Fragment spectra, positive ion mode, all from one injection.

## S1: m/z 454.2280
over 50%: 171.1378 [C10H19O2+] / 127.0391 [C6H7O3+] / 85.0289 [C4H5O2+]. 15 to 50%: 153.1276 [C10H17O+] / 145.0492 [C6H9O4+] / 135.1170 [C10H15+] / 109.0287 [C6H5O2+] / 105.0187 [C3H5O4+] / 100.1124 / 97.0288 [C5H5O2+] / 87.0081 [C3H3O3+] / 83.0861 [C6H11+] / 81.0340 [C5H5O+] / 69.0704 [C5H9+] / 69.0341 [C4H5O+] / 55.0551 [C4H7+]. 4 to 15%: 231.0502 [C9H11O7+] / 189.1489 [C10H21O3+].
-> Composition C19H36NO11+; not identified further. (p = 1.00). CE 27.5.

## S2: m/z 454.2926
over 50%: 313.2731. 15 to 50%: 282.2784 / 85.1017 [C6H13+] / 81.0705 [C6H9+] / 71.0861 [C5H11+] / 57.0706 [C4H9+] / 57.0341 [C3H5O+]. 4 to 15%: 109.1014 [C8H13+] / 100.1126 [C6H14N+] / 97.1016 [C7H13+] / 95.0860 [C7H11+] / 86.0968 / 83.0862 [C6H11+] / 69.0706 [C5H9+] / 67.0548 [C5H7+] / 55.0550 [C4H7+].
-> Fragments are those of a lysophosphatidylethanolamine. Mass fits LPE 16:0, C21H44NO7P, as [M+H]+. CE 27.5.

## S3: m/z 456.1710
over 50%: 118.0865 [C5H12NO2+] / 72.0815 [C4H10N+]. 4 to 15%: 177.0394 [C6H9O6+] / 141.0183 [C6H5O4+] / 95.0132 [C5H3O2+] / 55.0550 [C4H7+]. up to 4%: 85.0293.
-> Composition C17H30NO13+; not identified further. (p = 0.96). CE 27.5.

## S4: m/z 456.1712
over 50%: 105.0550 [C4H9O3+] / 87.0447 [C4H7O2+]. 15 to 50%: 191.0913 [C8H15O5+] / 173.0811 [C8H13O4+] / 85.0288 [C4H5O2+] / 69.0341 [C4H5O+]. 4 to 15%: 411.3155 / 263.9100 / 193.8541 / 127.0545 [C10H7+] / 127.0392 [C6H7O3+] / 109.0286 [C6H5O2+] / 97.0289 [C5H5O2+] / 87.0079 [C3H3O3+] / 81.0339 [C5H5O+] / 73.0824 / 70.0659.
-> The ion is best explained as C17H30NO13+. CE 27.5.

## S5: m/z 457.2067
over 50%: 133.1012 [C10H13+]. 15 to 50%: 173.1321 [C13H17+] / 95.0859 [C7H11+]. 4 to 15%: 191.1432 [C13H19O+] / 131.0856 [C10H11+] / 127.0393 [C6H7O3+] / 121.1016 [C9H13+] / 109.0291 [C6H5O2+] / 105.0702 [C8H9+] / 97.0652 [C6H9O+] / 97.0288 [C5H5O2+] / 91.0547 [C7H7+] / 85.0289 [C4H5O2+] / 69.0343 [C4H5O+]. up to 4%: 209.1536 / 158.1089 / 81.0340 / 70.0657.
-> Composition C22H33O10+; not identified further. (p = 1.00). CE 27.5.

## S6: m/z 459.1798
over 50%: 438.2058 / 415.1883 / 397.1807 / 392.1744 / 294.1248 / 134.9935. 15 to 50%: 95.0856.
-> No annotation. CE 27.5.

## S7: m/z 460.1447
over 50%: 177.0546 [C10H9O3+] / 85.0290 [C4H5O2+]. 15 to 50%: 195.0648 [C10H11O4+] / 145.0496 [C6H9O4+] / 145.0287 [C9H5O2+] / 127.0392 [C6H7O3+] / 109.0287 [C6H5O2+] / 105.0185 [C3H5O4+] / 97.0290 [C5H5O2+] / 87.0083 [C3H3O3+] / 81.0342 [C5H5O+] / 69.0342 [C4H5O+]. 4 to 15%: 231.0505 [C9H11O7+] / 186.0551 [C11H8NO2+] / 159.0291 [C6H7O5+] / 117.0337 [C8H5O+] / 99.0444 [C5H7O2+] / 53.0393 [C4H5+].
-> C19H26NO12+; most likely C19H22O12 as [M+NH4]+. No structure assigned. (p = 1.00). CE 27.5.
Ranked candidates for C19H22O12 [M+NH4]+: 0.15 COc1cc(C=CC(=O)O)ccc1OC1OC(COC(=O)CC(=O)O)C(O)C(O)C1O (in silico); 0.85 something else

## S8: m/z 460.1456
over 50%: 195.0654 [C10H11O4+] / 177.0546 [C10H9O3+]. 15 to 50%: 186.0542 / 145.0286 [C9H5O2+] / 127.0389 [C6H7O3+] / 97.0290 [C5H5O2+] / 85.0290 [C4H5O2+] / 69.0341 [C4H5O+]. 4 to 15%: 297.1627 / 162.1028 / 149.0601 [C9H9O2+] / 145.0488 / 117.0339 [C8H5O+] / 99.0443 [C5H7O2+] / 86.0968 / 84.0449 / 81.0340 [C5H5O+] / 70.0658.
-> C19H26NO12+; most likely C19H22O12 as [M+NH4]+. No structure assigned. (p = 0.95). CE 27.5.
Ranked candidates for C19H22O12 [M+NH4]+: 0.15 COc1cc(C=CC(=O)O)ccc1OC1OC(COC(=O)CC(=O)O)C(O)C(O)C1O (in silico); 0.85 something else

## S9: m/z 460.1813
over 50%: 120.0810 [C8H10N+]. 15 to 50%: 166.0863 [C9H12NO2+]. 4 to 15%: 103.0546 [C8H7+]. up to 4%: 84.0813.
-> Composition C20H30NO11+; not identified further. (p = 1.00). CE 27.5.

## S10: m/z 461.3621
over 50%: 97.1017 [C7H13+] / 95.0860 [C7H11+] / 81.0705 [C6H9+]. 15 to 50%: 315.7594 / 197.0233 / 151.0755 [C9H11O2+] / 148.8843 / 83.0133 [C4H3O2+] / 71.0861 [C5H11+] / 69.0706 [C5H9+] / 57.0707 [C4H9+].
-> Composition C29H49O4+; not identified further. (p = 0.95). CE 27.5.
Ranked candidates for C29H48O4 [M+H]+: 0.32 Cc1c(O)c(C)c(C(=O)O)c2c1CCC(C)(CCCC(C)CCCC(C)CCCC(C)C)O2; 0.10 Cc1c(C)c2c(c(C(=O)O)c1O)CCC(C)(CCCC(C)CCCC(C)CCCC(C)C)O2; 0.08 13'-carboxy-alpha-tocopherol, Cc1c(C)c2c(c(C)c1O)CCC(C)(CCCC(C)CCCC(C)CCCC(C)C(=O)O)O2; 0.05 CCCCCCCCCCCCCCCCC1(C)CCc2c(c(C)c(C)c(O)c2C(=O)O)O1; 0.03 Cc1c(O)c(C(=O)O)c(C)c2c1CCC(C)(CCCC(C)CCCC(C)CCCC(C)C)O2 (in silico); 0.42 something else

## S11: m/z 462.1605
over 50%: 147.0440 [C9H7O2+]. 15 to 50%: 119.0493 [C8H7O+]. 4 to 15%: 91.0548 [C7H7+]. up to 4%: 85.0290.
-> C19H28NO12+; most likely C19H24O12 as [M+NH4]+. No structure assigned. (p = 0.91). CE 27.5.

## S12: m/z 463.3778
over 50%: 139.0753 [C8H11O2+]. 15 to 50%: 463.3766 [precursor] / 445.3695 [C29H49O3+] / 127.0756 [C7H11O2+] / 125.0599 [C7H9O2+] / 95.0860 [C7H11+] / 85.1017 [C6H13+] / 81.0705 [C6H9+] / 71.0862 [C5H11+] / 69.0705 [C5H9+] / 57.0707 [C4H9+] / 55.0549 [C4H7+]. 4 to 15%: 417.3731 [C28H49O2+] / 177.0910 [C11H13O2+] / 123.0806 [C8H11O+] / 109.0652 [C7H9O+] / 105.0701 [C8H9+] / 83.0859 [C6H11+].
-> Composition C29H51O4+; not identified further. (p = 0.98). CE 27.5.
Ranked candidates for C29H50O4 [M+H]+: 0.13 CC1=C(C)C(=O)C2(CCC(C)(O)CCCC(C)CCCC(C)CCCC(C)C)OC2(C)C1=O; 0.13 Alpha-Tocospiro A, CC(=O)C1(O)C(C)=C(C)C(=O)C12CCC(C)(CCCC(C)CCCC(C)CCCC(C)C)O2; 0.10 CC1=C(CCC(C)(O)CCCC(C)CCCC(C)CCCC(C)C)C(=O)C2(C)OC2(C)C1=O; 0.08 CC1=C2CCC(C)(CCCC(C)CCCC(C)CCCC(C)C)OC23OC3(C)C(C)(O)C1=O; 0.07 CC1=C(C)C(=O)C2(C)OC(C)(CCCC(C)CCCC(C)CCCC(C)C)CCC2(O)C1=O; 0.49 something else

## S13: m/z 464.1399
over 50%: 127.0392 [C6H7O3+] / 85.0290 [C4H5O2+]. 15 to 50%: 199.0604 [C9H11O5+] / 181.0490 [C9H9O4+] / 159.0295 [C6H7O5+] / 145.0497 [C6H9O4+] / 140.0469 [C7H8O3+•] / 109.0288 [C6H5O2+] / 105.0186 [C3H5O4+] / 99.0450 [C5H7O2+] / 97.0288 [C5H5O2+] / 87.0084 [C3H3O3+] / 81.0342 [C5H5O+] / 69.0343 [C4H5O+]. 4 to 15%: 231.0508 [C9H11O7+] / 155.0713 [C8H11O3+] / 108.0450 / 55.0187 [C3H3O+].
-> Composition C18H26NO13+; not identified further. (p = 1.00). CE 27.5.

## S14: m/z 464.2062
over 50%: 179.0486 / 139.1118 [C9H15O+] / 76.0222 [C2H6NS+]. 15 to 50%: 308.0912 [C10H18N3O6S+] / 199.0965 / 162.0219 [C5H8NO3S+] / 130.0500 [C5H8NO3+] / 116.0167 [C4H6NOS+] / 84.0450 [C4H6NO+] / 83.0497 [C5H7O+]. 4 to 15%: 233.0591 [C8H13N2O4S+] / 177.0330 / 144.0118 / 142.0323 / 135.0806 / 125.0234 / 93.0704 / 58.9957.
-> Tentative: 4-hydroxynonenal glutathione (C19H33N3O8S, [M+H]+), C(=O)(O)C(N)CCC(=O)NC(CSC(CC=O)C(O)CCCCC)C(=O)NCC(=O)O, or a close isomer. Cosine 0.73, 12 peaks. CE 27.5.

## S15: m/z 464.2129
over 50%: 105.0186 [C3H5O4+] / 85.0289 [C4H5O2+]. 15 to 50%: 181.1227 [C11H17O2+] / 163.1118 [C11H15O+] / 145.1011 [C11H13+] / 145.0485 / 135.1172 [C10H15+] / 127.0391 [C6H7O3+] / 121.1017 [C9H13+] / 109.0290 [C6H5O2+] / 97.0288 [C5H5O2+] / 93.0704 [C7H9+] / 87.0082 [C3H3O3+] / 81.0704 [C6H9+] / 81.0341 [C5H5O+] / 79.0548 [C6H7+] / 69.0342 [C4H5O+] / 67.0549 [C5H7+].
-> C20H34NO11+; most likely C20H30O11 as [M+NH4]+. No structure assigned. (p = 0.99). CE 27.5.

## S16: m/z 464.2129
over 50%: 121.1014 [C9H13+]. 15 to 50%: 181.1222 [C11H17O2+] / 85.0290 [C4H5O2+]. 4 to 15%: 163.1121 [C11H15O+] / 135.1171 [C10H15+] / 127.0395 [C6H7O3+] / 119.0857 [C9H11+] / 109.0285 [C6H5O2+] / 107.0858 [C8H11+] / 105.0702 [C8H9+] / 105.0188 [C3H5O4+] / 99.0445 [C5H7O2+] / 97.0288 [C5H5O2+] / 93.0704 [C7H9+] / 87.0082 [C3H3O3+] / 81.0341 [C5H5O+] / 69.0342 [C4H5O+]. up to 4%: 123.0806.
-> C20H34NO11+; most likely C20H30O11 as [M+NH4]+. No structure assigned. (p = 0.97). CE 27.5.

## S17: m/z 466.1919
over 50%: 201.1115 / 165.0909 [C10H13O2+] / 137.0960 [C9H13O+] / 127.0390 [C6H7O3+] / 109.1014 [C8H13+] / 97.0289 [C5H5O2+] / 85.0290 [C4H5O2+] / 81.0342 [C5H5O+]. 15 to 50%: 183.1017 [C10H15O3+] / 159.0289 [C6H7O5+] / 155.1067 [C9H15O2+] / 145.0501 [C6H9O4+] / 125.0604 [C7H9O2+] / 109.0287 [C6H5O2+] / 105.0188 [C3H5O4+] / 81.0705 [C6H9+] / 69.0341 [C4H5O+] / 67.0550 [C5H7+].
-> C19H32NO12+; most likely C19H28O12 as [M+NH4]+. No structure assigned. (p = 0.98). CE 27.5.

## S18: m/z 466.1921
over 50%: 201.1119 [C10H17O4+] / 165.0908 [C10H13O2+] / 137.0961 [C9H13O+] / 109.1016 [C8H13+] / 85.0290 [C4H5O2+]. 15 to 50%: 183.1017 [C10H15O3+] / 155.1067 [C9H15O2+] / 145.0502 [C6H9O4+] / 127.0390 [C6H7O3+] / 109.0285 [C6H5O2+] / 105.0189 [C3H5O4+] / 99.0446 [C5H7O2+] / 97.0289 [C5H5O2+] / 87.0083 [C3H3O3+] / 81.0341 [C5H5O+] / 69.0341 [C4H5O+] / 67.0550 [C5H7+]. 4 to 15%: 159.0293 [C6H7O5+].
-> C19H32NO12+; most likely C19H28O12 as [M+NH4]+. No structure assigned. (p = 0.99). CE 27.5.

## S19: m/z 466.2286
over 50%: 201.1484 [C11H21O3+] / 183.1379 [C11H19O2+] / 127.0392 [C6H7O3+] / 85.0290 [C4H5O2+]. 15 to 50%: 165.1275 [C11H17O+] / 147.1170 [C11H15+] / 145.0497 [C6H9O4+] / 109.0288 [C6H5O2+] / 105.0702 [C8H9+] / 105.0188 [C3H5O4+] / 99.0445 [C5H7O2+] / 97.0288 [C5H5O2+] / 87.0081 [C3H3O3+] / 85.0653 [C5H9O+] / 81.0705 [C6H9+] / 81.0341 [C5H5O+] / 71.0498 [C4H7O+] / 69.0342 [C4H5O+].
-> C20H36NO11+; most likely C20H32O11 as [M+NH4]+. No structure assigned. (p = 0.95). CE 27.5.

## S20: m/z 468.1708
over 50%: 220.1179 [C9H18NO5+] / 90.0555 [C3H8NO2+]. 15 to 50%: 202.1084 [C9H16NO4+]. 4 to 15%: 362.3376 / 184.0973 [C9H14NO3+] / 142.0865 [C7H12NO2+] / 124.0759 [C7H10NO+] / 116.0345 [C4H6NO3+] / 95.0495 [C6H7O+] / 85.0653 [C5H9O+] / 72.0449 [C3H6NO+]. up to 4%: 281.9378 / 103.0760 / 98.0247 / 82.9178 / 69.0705 / 61.9188 / 57.0708.
-> The ion is best explained as C18H30NO13+. CE 27.5.

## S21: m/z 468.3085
over 50%: 184.0733 [C5H15NO4P+] / 104.1073 [C5H14NO+] / 86.0969 [C5H12N+]. 15 to 50%: 468.3090 [precursor] / 299.1064 / 125.0001 [C2H6O4P+] / 60.0814 [C3H10N+]. 4 to 15%: 425.0469 / 73.9376.
-> LPC 14:0, C22H46NO7P, [M+H]+; lysophosphatidylcholine by its class-specific fragments. CE 27.5.

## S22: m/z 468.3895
over 50%: 283.1747 / 133.0860 / 89.0602. 15 to 50%: 177.1121 / 130.0863 / 57.0706 [C4H9+]. 4 to 15%: 71.0862 [C5H11+]. up to 4%: 284.1785 / 239.1490 / 206.8883 / 166.9703 / 87.0444 / 85.1018 / 81.8800 / 76.0975.
-> Composition C24H54NO7+; not identified further. (p = 0.93). CE 27.5.

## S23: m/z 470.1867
over 50%: 132.1020 [C6H14NO2+] / 86.0970 [C5H12N+]. 4 to 15%: 177.0390 [C6H9O6+] / 141.0182 [C6H5O4+] / 95.0132 [C5H3O2+] / 69.0705 [C5H9+]. up to 4%: 111.0442 / 85.0289 / 70.0658.
-> Composition C18H32NO13+; not identified further. (p = 0.99). CE 27.5.

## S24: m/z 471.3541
over 50%: 86.0970 [C5H12N+]. 4 to 15%: 245.1864 [C12H25N2O3+] / 227.1746 / 199.1810 [C11H23N2O+]. up to 4%: 315.2426 / 295.2383 / 289.2870 / 266.3307 / 231.1757 / 83.0021 / 69.0703.
-> Composition C24H47N4O5+; not identified further. (p = 1.00). CE 27.5.

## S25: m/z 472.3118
over 50%: 133.0859 [C6H13O3+] / 89.0602 [C4H9O2+] / 87.0446 [C4H7O2+]. 15 to 50%: 177.1123 [C8H17O4+] / 173.1176 [C9H17O3+] / 130.0862 / 129.0911 [C7H13O2+] / 85.0654 [C5H9O+]. 4 to 15%: 455.2872 [C21H43O10+] / 221.1393 [C10H21O5+] / 126.0912 / 117.0914 [C6H13O2+] / 73.0657 [C4H9O+] / 67.0551 [C5H7+] / 55.0552 [C4H7+] / 53.0030 [C3HO+]. up to 4%: 307.9481 / 175.0973.
-> Composition C21H46NO10+; not identified further. (p = 1.00). CE 27.5.

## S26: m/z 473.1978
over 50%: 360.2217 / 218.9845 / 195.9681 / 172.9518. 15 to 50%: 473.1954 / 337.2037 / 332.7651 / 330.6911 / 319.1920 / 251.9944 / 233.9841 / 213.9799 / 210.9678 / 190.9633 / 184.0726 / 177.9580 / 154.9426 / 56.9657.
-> No confident match or formula. CE 27.5.

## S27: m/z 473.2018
over 50%: 207.1380 [C13H19O2+] / 149.0961 [C10H13O+] / 123.0805 [C8H11O+] / 109.0651 [C7H9O+] / 107.0859 [C8H11+]. 15 to 50%: 225.1477 / 189.1273 [C13H17O+] / 179.1424 / 167.1063 [C10H15O2+] / 147.1167 [C11H15+] / 127.0392 [C6H7O3+] / 125.0965 [C8H13O+] / 123.1170 [C9H15+] / 121.1013 [C9H13+] / 105.0702 [C8H9+] / 97.0288 [C5H5O2+] / 95.0860 [C7H11+] / 85.0288 [C4H5O2+].
-> Composition C22H33O11+; not identified further. (p = 0.99). CE 27.5.

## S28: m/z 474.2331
over 50%: 191.1429 [C13H19O+] / 85.0654 [C5H9O+]. 15 to 50%: 173.1323 [C13H17+] / 135.0806 [C9H11O+] / 131.0857 [C10H11+] / 123.0810 [C8H11O+] / 121.1015 [C9H13+] / 109.1020 [C8H13+] / 109.0652 [C7H9O+] / 107.0856 [C8H11+] / 105.0184 [C3H5O4+] / 93.0703 [C7H9+] / 71.0498 [C4H7O+] / 67.0548 [C5H7+]. 4 to 15%: 105.0704 [C8H9+] / 91.0545 [C7H7+] / 85.0288 [C4H5O2+] / 83.0859 [C6H11+].
-> C22H36NO10+; most likely C22H32O10 as [M+NH4]+. No structure assigned. (p = 0.93). CE 27.5.

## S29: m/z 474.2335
over 50%: 191.1429 [C13H19O+] / 85.0653 [C5H9O+]. 15 to 50%: 173.1319 [C13H17+] / 135.0805 [C9H11O+] / 133.1010 [C10H13+] / 131.0856 [C10H11+] / 121.1014 [C9H13+] / 111.0806 [C7H11O+] / 109.0654 [C7H9O+] / 107.0860 [C8H11+] / 93.0704 [C7H9+] / 71.0499 [C4H7O+] / 67.0549 [C5H7+]. 4 to 15%: 109.1013 [C8H13+] / 105.0704 [C8H9+] / 97.0651 [C6H9O+] / 91.0546 [C7H7+] / 81.0703 [C6H9+].
-> C22H36NO10+; most likely C22H32O10 as [M+NH4]+. No structure assigned. (p = 0.95). CE 27.5.

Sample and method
Species named by the depositors: Physcomitrium patens
Mass spectrometer: Q Exactive
Study: Reference metabolome of Physcomitrium patens, several tissues, redundant spectra removed
